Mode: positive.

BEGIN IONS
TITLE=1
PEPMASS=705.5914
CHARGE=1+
86.0962 2
125.0010 4
184.0734 100 C5H15NO4P+
185.0757 6
702.4420 2
703.5775 11
705.5893 23 C39H82N2O6P+ (precursor)
END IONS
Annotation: sphingomyelin; SM 34:0;O2; C39H81N2O6P; [M+H]+. tR 10.4 min.

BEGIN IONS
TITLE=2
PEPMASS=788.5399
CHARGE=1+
86.0953 2
125.0002 3
146.9819 7
184.0734 100 C5H15NO4P+
185.0780 9
313.2767 4
478.3354 5
504.3434 4
579.5230 4
599.5041 10 C39H67O4+
600.5095 8 C35H71NO4P+
601.5064 8
649.5109 3
650.5176 3
725.4958 6
726.4877 2
784.5740 26
785.5171 4
785.5760 14
786.5091 3
786.5999 7
788.5411 21 C42H79NO10P+ (precursor)
END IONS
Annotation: Ion C42H79NO10P+, likely [M+H]+ of C42H78NO10P; structure open. tR 10.4 min.

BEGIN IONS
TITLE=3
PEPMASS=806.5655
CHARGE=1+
125.0000 5 C2H6O4P+
184.0737 100
185.0782 5
804.5439 4
806.5651 5 C46H81NO8P+ (precursor)
END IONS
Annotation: [M+H]+ of PC 38:6, C46H80NO8P (rule-based lipid annotation). tR 10.5 min.

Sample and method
Organism or sample type: Mus musculus
Instrument: maXis
Sample metadata: health: autism spectrum disorder model
Dataset: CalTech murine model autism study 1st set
